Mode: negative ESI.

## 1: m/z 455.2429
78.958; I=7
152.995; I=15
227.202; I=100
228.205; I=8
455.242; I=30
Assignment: Lipid: LPG 14:0 (C20H41O9P, [M-H]-). Energy setting: 27.5.
Peaks: 152.995: C3H6O5P-; 227.202: C14H27O2-; 455.242: C20H40O9P- (precursor)

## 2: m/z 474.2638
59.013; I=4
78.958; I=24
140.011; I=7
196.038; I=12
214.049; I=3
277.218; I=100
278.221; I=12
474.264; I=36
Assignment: Lipid: LPE 18:3 (C23H42NO7P, [M-H]-). Double-bond position and branching are not determined. Energy setting: 27.5.
Peaks: 140.011: C2H7NO4P-; 196.038: C5H11NO5P-; 277.218: C18H29O2-; 474.264: C23H41NO7P- (precursor)

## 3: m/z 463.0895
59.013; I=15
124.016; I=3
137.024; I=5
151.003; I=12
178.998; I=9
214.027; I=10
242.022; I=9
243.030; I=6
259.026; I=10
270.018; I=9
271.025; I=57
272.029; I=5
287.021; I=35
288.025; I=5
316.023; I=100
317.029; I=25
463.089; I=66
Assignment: C21H20O12, seen as [M-H]-. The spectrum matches Myricitrin, O1C(C)C(O)C(O)C(O)C1Oc1c(-c2cc(O)c(O)c(O)c2)oc2cc(O)cc(O)c2c1=O (MSI level 2). Isomers are not excluded. Energy setting: 27.5.
Peaks: 137.024: C7H5O3-; 243.030: C13H7O5-; 259.026: C13H7O6-; 316.023: C15H8O8-•; 463.089: C21H19O12- (precursor)

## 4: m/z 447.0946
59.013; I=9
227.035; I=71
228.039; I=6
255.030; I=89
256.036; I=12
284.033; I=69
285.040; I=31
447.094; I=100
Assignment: [M-H]-, C21H20O11, O=c1c(OC2OC(CO)C(O)C(O)C2O)c(-c2ccc(O)cc2)oc2cc(O)cc(O)c12, Kaempferol-3-O-glucoside [level 2] Stereochemistry is not determined. Energy setting: 27.5.
Peaks: 227.035: C13H7O4-; 284.033: C15H8O6-•; 285.040: C15H9O6-; 447.094: C21H19O11- (precursor)

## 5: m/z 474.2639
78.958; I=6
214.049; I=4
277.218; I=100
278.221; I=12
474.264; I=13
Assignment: Level 3: LPE 18:3 | C23H42NO7P | [M-H]-. Energy setting: 27.5.
Peaks: 277.218: C18H29O2-; 474.264: C23H41NO7P- (precursor)

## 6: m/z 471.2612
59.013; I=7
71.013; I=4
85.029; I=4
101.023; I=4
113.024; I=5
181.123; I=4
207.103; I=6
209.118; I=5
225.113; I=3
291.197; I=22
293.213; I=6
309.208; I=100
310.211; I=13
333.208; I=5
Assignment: Likely formula C24H40O9 ([M-H]-, ion C24H39O9-). Energy setting: 27.5.
Peaks: 207.103: C12H15O3-; 209.118: C12H17O3-; 291.197: C18H27O3-; 293.213: C18H29O3-; 309.208: C18H29O4-; 333.208: C20H29O4-

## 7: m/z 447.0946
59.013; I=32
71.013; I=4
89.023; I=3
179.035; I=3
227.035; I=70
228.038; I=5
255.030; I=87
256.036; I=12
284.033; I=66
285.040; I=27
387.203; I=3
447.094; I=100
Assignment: [M-H]-, C21H20O11, O=c1c(OC2OC(CO)C(O)C(O)C2O)c(-c2ccc(O)cc2)oc2cc(O)cc(O)c12, Kaempferol-3-O-glucoside [level 2] Regioisomers cannot be ruled out by MS2. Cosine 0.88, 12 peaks. Energy setting: 27.5.
Peaks: 227.035: C13H7O4-; 284.033: C15H8O6-•; 285.040: C15H9O6-; 447.094: C21H19O11- (precursor)

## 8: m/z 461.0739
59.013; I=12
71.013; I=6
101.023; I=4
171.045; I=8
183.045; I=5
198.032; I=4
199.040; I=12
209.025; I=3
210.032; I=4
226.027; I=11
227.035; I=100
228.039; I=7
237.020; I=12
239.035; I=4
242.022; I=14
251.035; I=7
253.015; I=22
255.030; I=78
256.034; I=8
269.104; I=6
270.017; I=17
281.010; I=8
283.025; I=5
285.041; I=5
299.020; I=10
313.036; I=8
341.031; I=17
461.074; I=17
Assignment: Likely formula C21H18O12 ([M-H]-, ion C21H17O12-). Energy setting: 27.5.
Peaks: 171.045: C11H7O2-; 183.045: C12H7O2-; 199.040: C12H7O3-; 227.035: C13H7O4-; 285.041: C15H9O6-; 313.036: C16H9O7-; 341.031: C17H9O8-; 461.074: C21H17O12- (precursor)

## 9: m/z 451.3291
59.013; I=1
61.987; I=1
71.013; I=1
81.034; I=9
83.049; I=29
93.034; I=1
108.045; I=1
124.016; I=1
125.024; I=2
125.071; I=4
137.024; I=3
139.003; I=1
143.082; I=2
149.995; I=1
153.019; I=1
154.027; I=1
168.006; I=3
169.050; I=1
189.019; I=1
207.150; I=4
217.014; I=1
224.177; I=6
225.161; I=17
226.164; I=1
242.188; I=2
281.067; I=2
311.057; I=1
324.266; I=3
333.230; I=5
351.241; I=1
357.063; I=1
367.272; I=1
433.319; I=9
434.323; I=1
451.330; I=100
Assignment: Ion formula C24H43N4O4-; adduct and structure open. Energy setting: 27.5.
Peaks: 81.034: C3H3N3-•; 125.024: C6H5O3-; 125.071: C6H9N2O-; 154.027: C5H4N3O3-; 207.150: C12H19N2O-; 224.177: C12H22N3O-; 225.161: C12H21N2O2-; 242.188: C12H24N3O2-; 324.266: C18H34N3O2-; 333.230: C18H29N4O2-; 351.241: C18H31N4O3-; 367.272: C19H35N4O3-; 433.319: C24H41N4O3-; 451.330: C24H43N4O4- (precursor)

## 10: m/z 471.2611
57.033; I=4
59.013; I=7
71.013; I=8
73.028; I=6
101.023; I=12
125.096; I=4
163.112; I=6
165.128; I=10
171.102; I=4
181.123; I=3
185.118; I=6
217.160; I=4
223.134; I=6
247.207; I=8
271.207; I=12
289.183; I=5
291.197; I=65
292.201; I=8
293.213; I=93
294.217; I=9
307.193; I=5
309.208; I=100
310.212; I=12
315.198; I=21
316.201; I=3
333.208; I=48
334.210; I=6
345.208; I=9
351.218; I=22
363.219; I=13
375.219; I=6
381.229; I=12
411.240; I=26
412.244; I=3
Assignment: Ion formula C24H39O9-; adduct and structure open. Energy setting: 27.5.
Peaks: 163.112: C11H15O-; 165.128: C11H17O-; 185.118: C10H17O3-; 223.134: C13H19O3-; 247.207: C17H27O-; 271.207: C19H27O-; 289.183: C18H25O3-; 291.197: C18H27O3-; 293.213: C18H29O3-; 309.208: C18H29O4-; 333.208: C20H29O4-; 345.208: C21H29O4-; 351.218: C20H31O5-; 363.219: C21H31O5-; 375.219: C22H31O5-; 381.229: C21H33O6-; 411.240: C22H35O7-

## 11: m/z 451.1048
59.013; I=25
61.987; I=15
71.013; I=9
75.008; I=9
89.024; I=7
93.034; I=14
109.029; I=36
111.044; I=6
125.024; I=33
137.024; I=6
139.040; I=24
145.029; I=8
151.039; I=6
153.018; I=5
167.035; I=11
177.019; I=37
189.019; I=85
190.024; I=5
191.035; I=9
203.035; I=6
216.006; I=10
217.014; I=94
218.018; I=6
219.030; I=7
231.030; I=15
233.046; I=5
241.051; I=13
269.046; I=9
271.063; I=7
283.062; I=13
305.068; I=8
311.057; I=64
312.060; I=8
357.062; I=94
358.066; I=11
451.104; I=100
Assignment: Ion formula C24H19O9-; adduct and structure open. Class: Flavonoids. Energy setting: 27.5.
Peaks: 89.024: C3H5O3-; 111.044: C6H7O2-; 125.024: C6H5O3-; 137.024: C7H5O3-; 139.040: C7H7O3-; 145.029: C9H5O2-; 167.035: C8H7O4-; 177.019: C9H5O4-; 191.035: C10H7O4-; 203.035: C11H7O4-; 219.030: C11H7O5-; 231.030: C12H7O5-; 233.046: C12H9O5-; 241.051: C14H9O4-; 269.046: C15H9O5-; 283.062: C16H11O5-; 305.068: C15H13O7-; 311.057: C17H11O6-; 357.062: C18H13O8-; 451.104: C24H19O9- (precursor)

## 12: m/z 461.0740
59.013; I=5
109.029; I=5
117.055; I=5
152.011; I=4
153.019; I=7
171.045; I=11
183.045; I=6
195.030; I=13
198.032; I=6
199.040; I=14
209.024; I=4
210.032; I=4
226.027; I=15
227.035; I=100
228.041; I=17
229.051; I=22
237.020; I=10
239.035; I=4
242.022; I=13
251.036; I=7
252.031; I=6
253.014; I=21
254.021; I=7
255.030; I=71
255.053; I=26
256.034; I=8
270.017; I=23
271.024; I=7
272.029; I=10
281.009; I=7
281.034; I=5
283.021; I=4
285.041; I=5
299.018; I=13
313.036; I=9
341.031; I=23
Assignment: Likely formula C21H18O12 ([M-H]-, ion C21H17O12-). Energy setting: 27.5.
Peaks: 153.019: C7H5O4-; 171.045: C11H7O2-; 183.045: C12H7O2-; 195.030: C9H7O5-; 199.040: C12H7O3-; 227.035: C13H7O4-; 229.051: C13H9O4-; 255.053: C11H11O7-; 285.041: C15H9O6-; 313.036: C16H9O7-; 341.031: C17H9O8-

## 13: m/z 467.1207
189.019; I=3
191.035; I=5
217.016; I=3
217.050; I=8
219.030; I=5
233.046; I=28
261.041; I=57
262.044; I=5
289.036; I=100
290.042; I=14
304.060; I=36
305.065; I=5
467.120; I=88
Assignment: Likely formula C21H24O12 ([M-H]-, ion C21H23O12-). Energy setting: 27.5.
Peaks: 191.035: C10H7O4-; 217.050: C12H9O4-; 219.030: C11H7O5-; 233.046: C12H9O5-; 261.041: C13H9O6-; 289.036: C14H9O7-; 304.060: C15H12O7-•; 467.120: C21H23O12- (precursor)

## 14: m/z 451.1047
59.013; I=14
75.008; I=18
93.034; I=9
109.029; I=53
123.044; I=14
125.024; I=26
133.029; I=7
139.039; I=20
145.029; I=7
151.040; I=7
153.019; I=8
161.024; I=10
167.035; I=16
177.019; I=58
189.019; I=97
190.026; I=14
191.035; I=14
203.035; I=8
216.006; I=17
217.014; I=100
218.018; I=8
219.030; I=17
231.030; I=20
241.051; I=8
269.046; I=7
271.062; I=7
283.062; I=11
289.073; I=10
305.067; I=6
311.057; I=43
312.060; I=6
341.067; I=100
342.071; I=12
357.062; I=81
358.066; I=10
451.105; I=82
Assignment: Likely formula C24H20O9 ([M-H]-, ion C24H19O9-). Energy setting: 27.5.
Chance of each structure for C24H20O9 [M-H]-: Cinchonain-Ib, O=C1CC(c2ccc(O)c(O)c2)c2c(cc(O)c3c2OC(c2ccc(O)c(O)c2)C(O)C3)O1, p=6%; O=C1CC(c2ccc(O)cc2)c2c(cc(O)c3c2OC(c2cc(O)c(O)c(O)c2)C(O)C3)O1 (in silico), p=5%; O=C1CC(c2ccc(O)cc2)c2c(O)cc3c(c2O1)CC(O)C(c1cc(O)c(O)c(O)c1)O3 (in silico), p=3%; not listed, p=86%
Peaks: 123.044: C7H7O2-; 125.024: C6H5O3-; 133.029: C8H5O2-; 139.039: C7H7O3-; 145.029: C9H5O2-; 151.040: C8H7O3-; 153.019: C7H5O4-; 161.024: C9H5O3-; 167.035: C8H7O4-; 177.019: C9H5O4-; 191.035: C10H7O4-; 203.035: C11H7O4-; 219.030: C11H7O5-; 231.030: C12H7O5-; 241.051: C14H9O4-; 269.046: C15H9O5-; 271.062: C15H11O5-; 283.062: C16H11O5-; 289.073: C15H13O6-; 305.067: C15H13O7-; 311.057: C17H11O6-; 341.067: C18H13O7-; 357.062: C18H13O8-; 451.105: C24H19O9- (precursor)

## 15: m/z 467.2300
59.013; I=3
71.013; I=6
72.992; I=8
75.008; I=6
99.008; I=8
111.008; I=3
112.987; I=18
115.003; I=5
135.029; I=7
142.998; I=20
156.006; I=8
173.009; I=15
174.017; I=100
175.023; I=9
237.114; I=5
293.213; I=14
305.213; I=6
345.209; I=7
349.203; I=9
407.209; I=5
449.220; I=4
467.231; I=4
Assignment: Likely formula C24H36O9 ([M-H]-, ion C24H35O9-). Energy setting: 27.5.
Peaks: 112.987: C4HO4-; 142.998: C5H3O5-; 173.009: C6H5O6-; 174.017: C6H6O6-•; 237.114: C13H17O4-; 293.213: C18H29O3-; 305.213: C19H29O3-; 345.209: C21H29O4-; 349.203: C20H29O5-; 407.209: C22H31O7-; 449.220: C24H33O8-; 467.231: C24H35O9- (precursor)

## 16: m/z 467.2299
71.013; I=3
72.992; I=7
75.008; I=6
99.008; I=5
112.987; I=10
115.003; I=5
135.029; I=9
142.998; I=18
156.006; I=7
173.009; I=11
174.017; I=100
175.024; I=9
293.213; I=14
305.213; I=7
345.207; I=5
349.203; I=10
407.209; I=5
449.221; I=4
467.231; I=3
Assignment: Likely formula C24H36O9 ([M-H]-, ion C24H35O9-). Energy setting: 27.5.
Peaks: 115.003: C4H3O4-; 135.029: C4H7O5-; 142.998: C5H3O5-; 173.009: C6H5O6-; 174.017: C6H6O6-•; 293.213: C18H29O3-; 305.213: C19H29O3-; 345.207: C21H29O4-; 349.203: C20H29O5-; 407.209: C22H31O7-; 449.221: C24H33O8-; 467.231: C24H35O9- (precursor)

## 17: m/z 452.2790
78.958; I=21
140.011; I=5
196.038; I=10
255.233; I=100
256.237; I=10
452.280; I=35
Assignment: Level 3: LPE 16:0 | C21H44NO7P | [M-H]-. Energy setting: 27.5.
Peaks: 140.011: C2H7NO4P-; 196.038: C5H11NO5P-; 255.233: C16H31O2-; 452.280: C21H43NO7P- (precursor)

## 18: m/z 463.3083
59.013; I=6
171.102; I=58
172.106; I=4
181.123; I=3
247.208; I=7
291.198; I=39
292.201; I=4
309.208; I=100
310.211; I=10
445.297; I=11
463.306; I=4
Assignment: Ion formula C27H43O6-; adduct and structure open. Energy setting: 27.5.
Peaks: 171.102: C9H15O3-; 247.208: C17H27O-; 291.198: C18H27O3-; 309.208: C18H29O4-; 445.297: C27H41O5-; 463.306: C27H43O6- (precursor)

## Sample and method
Organism listed for the study: Macadamia ternifolia
Instrument: Q Exactive
Title: Reference metabolome of Macadamia ternifolia, several tissues, redundant spectra removed
